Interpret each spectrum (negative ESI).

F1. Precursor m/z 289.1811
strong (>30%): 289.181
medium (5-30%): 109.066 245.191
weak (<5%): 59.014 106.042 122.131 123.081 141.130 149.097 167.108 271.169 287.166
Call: The ion is C18H25O3-. Estimated probability 1.00. Collision energy 27.5.
Peak formulas, by exact mass: 59.014 = C2H3O2-; 106.042 = C7H6O-•; 109.066 = C7H9O-; 123.081 = C8H11O-; 149.097 = C10H13O-; 167.108 = C10H15O2-; 245.191 = C17H25O-; 289.181 = C18H25O3- precursor

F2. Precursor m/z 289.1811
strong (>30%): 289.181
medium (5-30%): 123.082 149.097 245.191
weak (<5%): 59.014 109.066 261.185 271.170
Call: The ion is C18H25O3-. Estimated probability 1.00. Collision energy 27.5.
Peak formulas, by exact mass: 59.014 = C2H3O2-; 109.066 = C7H9O-; 123.082 = C8H11O-; 149.097 = C10H13O-; 245.191 = C17H25O-; 261.185 = C17H25O2-; 271.170 = C18H23O2-; 289.181 = C18H25O3- precursor

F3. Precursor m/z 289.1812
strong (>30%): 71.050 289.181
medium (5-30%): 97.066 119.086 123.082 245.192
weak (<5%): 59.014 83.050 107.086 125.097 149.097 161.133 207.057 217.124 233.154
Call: The ion is C18H25O3-. Likely class: Fatty Acyls. Estimated probability 1.00. Collision energy 27.5.
Peak formulas, by exact mass: 59.014 = C2H3O2-; 71.050 = C4H7O-; 83.050 = C5H7O-; 97.066 = C6H9O-; 107.086 = C8H11-; 119.086 = C9H11-; 123.082 = C8H11O-; 125.097 = C8H13O-; 149.097 = C10H13O-; 161.133 = C12H17-; 217.124 = C14H17O2-; 233.154 = C15H21O2-; 245.192 = C17H25O-; 289.181 = C18H25O3- precursor

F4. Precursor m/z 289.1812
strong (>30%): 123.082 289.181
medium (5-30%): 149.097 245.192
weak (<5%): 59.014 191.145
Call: The ion is C18H25O3-. Estimated probability 1.00. Collision energy 27.5.
Peak formulas, by exact mass: 59.014 = C2H3O2-; 123.082 = C8H11O-; 149.097 = C10H13O-; 191.145 = C13H19O-; 245.192 = C17H25O-; 289.181 = C18H25O3- precursor

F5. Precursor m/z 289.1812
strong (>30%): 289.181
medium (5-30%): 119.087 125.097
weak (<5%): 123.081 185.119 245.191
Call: The ion is C18H25O3-. Likely class: Fatty Acyls. Estimated probability 1.00. Collision energy 27.5.
Peak formulas, by exact mass: 119.087 = C9H11-; 123.081 = C8H11O-; 125.097 = C8H13O-; 185.119 = C10H17O3-; 245.191 = C17H25O-; 289.181 = C18H25O3- precursor

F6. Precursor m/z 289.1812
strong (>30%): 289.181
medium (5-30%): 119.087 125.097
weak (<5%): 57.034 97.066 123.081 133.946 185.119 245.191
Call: The ion is C18H25O3-. Likely class: Fatty Acyls. Estimated probability 1.00. Collision energy 27.5.
Peak formulas, by exact mass: 57.034 = C3H5O-; 97.066 = C6H9O-; 119.087 = C9H11-; 123.081 = C8H11O-; 125.097 = C8H13O-; 245.191 = C17H25O-; 289.181 = C18H25O3- precursor

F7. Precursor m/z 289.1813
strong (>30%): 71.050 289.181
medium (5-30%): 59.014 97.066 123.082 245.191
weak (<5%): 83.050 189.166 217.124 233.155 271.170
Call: The ion is C18H25O3-. Estimated probability 1.00. Collision energy 27.5.
Peak formulas, by exact mass: 59.014 = C2H3O2-; 71.050 = C4H7O-; 83.050 = C5H7O-; 97.066 = C6H9O-; 123.082 = C8H11O-; 189.166 = C14H21-; 217.124 = C14H17O2-; 233.155 = C15H21O2-; 245.191 = C17H25O-; 271.170 = C18H23O2-; 289.181 = C18H25O3- precursor

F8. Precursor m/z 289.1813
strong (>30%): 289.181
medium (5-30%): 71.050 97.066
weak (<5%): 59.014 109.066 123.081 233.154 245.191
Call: The ion is C18H25O3-. Likely class: Fatty Acyls. Estimated probability 1.00. Collision energy 27.5.
Peak formulas, by exact mass: 59.014 = C2H3O2-; 71.050 = C4H7O-; 97.066 = C6H9O-; 109.066 = C7H9O-; 123.081 = C8H11O-; 245.191 = C17H25O-; 289.181 = C18H25O3- precursor

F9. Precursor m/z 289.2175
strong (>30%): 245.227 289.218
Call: The ion is C19H29O2-. Estimated probability 0.99. Collision energy 27.5.
Peak formulas, by exact mass: 245.227 = C18H29-; 289.218 = C19H29O2- precursor

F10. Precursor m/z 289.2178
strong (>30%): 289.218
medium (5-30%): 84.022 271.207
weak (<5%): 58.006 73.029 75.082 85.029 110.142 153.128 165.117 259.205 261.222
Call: The ion is C19H29O2-. Estimated probability 0.99. Collision energy 27.5.
Peak formulas, by exact mass: 73.029 = C3H5O2-; 75.082 = C4H11O-; 85.029 = C4H5O2-; 153.128 = C10H17O-; 261.222 = C18H29O-; 271.207 = C19H27O-; 289.218 = C19H29O2- precursor

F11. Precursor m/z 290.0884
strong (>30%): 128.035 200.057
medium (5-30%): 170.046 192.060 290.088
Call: C11H16NO8-; most likely C11H17NO8 as [M-H]-. No structure assigned. Estimated probability 0.99. Collision energy 27.5.
Structure candidates for C11H17NO8 [M-H]-, most likely first: N-Fructosyl pyroglutamate, O=C(O)C1CCC(=O)N1CC1(O)OC(CO)C(O)C1O: 0.30; O=C(O)C1CCC(=O)N1CC1(O)OCC(O)C(O)C1O: 0.17; O=C(CN1C(=O)CCC1C(=O)O)C(O)C(O)C(O)CO: 0.05; other: 0.48
Peak formulas, by exact mass: 128.035 = C5H6NO3-; 170.046 = C7H8NO4-; 200.057 = C8H10NO5-; 290.088 = C11H16NO8- precursor

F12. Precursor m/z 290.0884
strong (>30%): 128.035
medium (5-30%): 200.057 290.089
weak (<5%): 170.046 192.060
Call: C11H16NO8-; most likely C11H17NO8 as [M-H]-. No structure assigned. Likely class: Carboxylic acids and derivatives. Estimated probability 0.99. Collision energy 27.5.
Structure candidates for C11H17NO8 [M-H]-, most likely first: N-Fructosyl pyroglutamate, O=C(O)C1CCC(=O)N1CC1(O)OC(CO)C(O)C1O: 0.30; O=C(O)C1CCC(=O)N1CC1(O)OCC(O)C(O)C1O: 0.17; O=C(CN1C(=O)CCC1C(=O)O)C(O)C(O)C(O)CO: 0.05; other: 0.48
Peak formulas, by exact mass: 128.035 = C5H6NO3-; 170.046 = C7H8NO4-; 200.057 = C8H10NO5-; 290.089 = C11H16NO8- precursor

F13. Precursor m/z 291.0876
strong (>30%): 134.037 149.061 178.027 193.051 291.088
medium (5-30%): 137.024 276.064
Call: The ion is C15H15O6-. Likely class: Cinnamic acids and derivatives. Estimated probability 1.00. Collision energy 27.5.
Peak formulas, by exact mass: 134.037 = C8H6O2-•; 137.024 = C7H5O3-; 149.061 = C9H9O2-; 178.027 = C9H6O4-•; 193.051 = C10H9O4-; 291.088 = C15H15O6- precursor

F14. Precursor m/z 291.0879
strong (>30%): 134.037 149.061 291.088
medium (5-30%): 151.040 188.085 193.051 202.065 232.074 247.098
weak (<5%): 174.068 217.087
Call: The ion is C15H15O6-. Likely class: Cinnamic acids and derivatives. Estimated probability 1.00. Collision energy 27.5.
Peak formulas, by exact mass: 134.037 = C8H6O2-•; 149.061 = C9H9O2-; 151.040 = C8H7O3-; 193.051 = C10H9O4-; 217.087 = C13H13O3-; 232.074 = C13H12O4-•; 247.098 = C14H15O4-; 291.088 = C15H15O6- precursor

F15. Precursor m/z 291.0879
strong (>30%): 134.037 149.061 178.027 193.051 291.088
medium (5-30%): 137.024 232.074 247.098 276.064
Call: The ion is C15H15O6-. Likely class: Cinnamic acids and derivatives. Estimated probability 1.00. Collision energy 27.5.
Peak formulas, by exact mass: 134.037 = C8H6O2-•; 137.024 = C7H5O3-; 149.061 = C9H9O2-; 178.027 = C9H6O4-•; 193.051 = C10H9O4-; 232.074 = C13H12O4-•; 247.098 = C14H15O4-; 276.064 = C14H12O6-•; 291.088 = C15H15O6- precursor

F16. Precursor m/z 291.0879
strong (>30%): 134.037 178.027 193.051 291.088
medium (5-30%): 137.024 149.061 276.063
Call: The ion is C15H15O6-. Likely class: Cinnamic acids and derivatives. Estimated probability 1.00. Collision energy 27.5.
Peak formulas, by exact mass: 134.037 = C8H6O2-•; 137.024 = C7H5O3-; 149.061 = C9H9O2-; 178.027 = C9H6O4-•; 193.051 = C10H9O4-; 291.088 = C15H15O6- precursor

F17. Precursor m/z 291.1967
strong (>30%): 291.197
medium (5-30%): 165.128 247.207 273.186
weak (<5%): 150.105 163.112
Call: The ion is C18H27O3-. Likely class: Fatty Acyls. Estimated probability 1.00. Collision energy 27.5.
Peak formulas, by exact mass: 163.112 = C11H15O-; 165.128 = C11H17O-; 247.207 = C17H27O-; 273.186 = C18H25O2-; 291.197 = C18H27O3- precursor

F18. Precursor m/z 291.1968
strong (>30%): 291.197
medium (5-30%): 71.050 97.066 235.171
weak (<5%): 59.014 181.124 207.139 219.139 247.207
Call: The ion is C18H27O3-. Likely class: Fatty Acyls. Estimated probability 1.00. Collision energy 27.5.
Peak formulas, by exact mass: 59.014 = C2H3O2-; 71.050 = C4H7O-; 97.066 = C6H9O-; 181.124 = C11H17O2-; 207.139 = C13H19O2-; 219.139 = C14H19O2-; 235.171 = C15H23O2-; 247.207 = C17H27O-; 291.197 = C18H27O3- precursor

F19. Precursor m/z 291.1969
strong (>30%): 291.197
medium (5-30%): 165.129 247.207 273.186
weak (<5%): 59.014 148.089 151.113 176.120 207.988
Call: The ion is C18H27O3-. Likely class: Fatty Acyls. Estimated probability 1.00. Collision energy 27.5.
Peak formulas, by exact mass: 59.014 = C2H3O2-; 151.113 = C10H15O-; 165.129 = C11H17O-; 247.207 = C17H27O-; 273.186 = C18H25O2-; 291.197 = C18H27O3- precursor

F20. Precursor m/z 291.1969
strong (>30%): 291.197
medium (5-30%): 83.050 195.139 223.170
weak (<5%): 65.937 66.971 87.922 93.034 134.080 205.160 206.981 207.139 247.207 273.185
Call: The ion is C18H27O3-. Estimated probability 1.00. Collision energy 27.5.
Peak formulas, by exact mass: 83.050 = C5H7O-; 93.034 = C6H5O-; 195.139 = C12H19O2-; 205.160 = C14H21O-; 207.139 = C13H19O2-; 223.170 = C14H23O2-; 247.207 = C17H27O-; 273.185 = C18H25O2-; 291.197 = C18H27O3- precursor

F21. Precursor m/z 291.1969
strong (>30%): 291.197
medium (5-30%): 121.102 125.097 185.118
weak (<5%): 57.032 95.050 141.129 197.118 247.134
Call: The ion is C18H27O3-. Likely class: Fatty Acyls. Estimated probability 1.00. Collision energy 27.5.
Peak formulas, by exact mass: 95.050 = C6H7O-; 121.102 = C9H13-; 125.097 = C8H13O-; 141.129 = C9H17O-; 185.118 = C10H17O3-; 197.118 = C11H17O3-; 247.134 = C15H19O3-; 291.197 = C18H27O3- precursor

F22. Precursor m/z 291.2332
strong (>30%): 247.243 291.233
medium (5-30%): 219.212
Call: C19H31O2-; most likely C19H32O2 as [M-H]-. No structure assigned. Estimated probability 0.91. Collision energy 27.5.
Peak formulas, by exact mass: 219.212 = C16H27-; 247.243 = C18H31-; 291.233 = C19H31O2- precursor

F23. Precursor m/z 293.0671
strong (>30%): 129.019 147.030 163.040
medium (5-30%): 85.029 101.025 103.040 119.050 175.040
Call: The ion is C14H13O7-. Estimated probability 1.00. Collision energy 27.5.
Peak formulas, by exact mass: 85.029 = C4H5O2-; 101.025 = C4H5O3-; 103.040 = C4H7O3-; 119.050 = C8H7O-; 129.019 = C5H5O4-; 147.030 = C5H7O5-; 163.040 = C9H7O3-; 175.040 = C10H7O3-

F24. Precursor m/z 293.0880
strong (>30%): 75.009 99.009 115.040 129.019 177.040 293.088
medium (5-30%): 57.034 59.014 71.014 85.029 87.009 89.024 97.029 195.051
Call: The ion is C11H17O9-. Estimated probability 1.00. Collision energy 27.5.
Peak formulas, by exact mass: 57.034 = C3H5O-; 59.014 = C2H3O2-; 71.014 = C3H3O2-; 75.009 = C2H3O3-; 85.029 = C4H5O2-; 87.009 = C3H3O3-; 89.024 = C3H5O3-; 97.029 = C5H5O2-; 99.009 = C4H3O3-; 115.040 = C5H7O3-; 129.019 = C5H5O4-; 177.040 = C6H9O6-; 195.051 = C6H11O7-; 293.088 = C11H17O9- precursor

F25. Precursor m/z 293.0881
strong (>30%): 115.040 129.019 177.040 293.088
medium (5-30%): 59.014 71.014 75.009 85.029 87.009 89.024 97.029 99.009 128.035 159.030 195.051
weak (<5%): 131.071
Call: The ion is C11H17O9-. Estimated probability 1.00. Collision energy 27.5.
Peak formulas, by exact mass: 59.014 = C2H3O2-; 71.014 = C3H3O2-; 75.009 = C2H3O3-; 85.029 = C4H5O2-; 87.009 = C3H3O3-; 89.024 = C3H5O3-; 97.029 = C5H5O2-; 99.009 = C4H3O3-; 115.040 = C5H7O3-; 129.019 = C5H5O4-; 131.071 = C6H11O3-; 159.030 = C6H7O5-; 177.040 = C6H9O6-; 195.051 = C6H11O7-; 293.088 = C11H17O9- precursor

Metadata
Study organism: Coptis chinensis
Mass spectrometer: Q Exactive
Project: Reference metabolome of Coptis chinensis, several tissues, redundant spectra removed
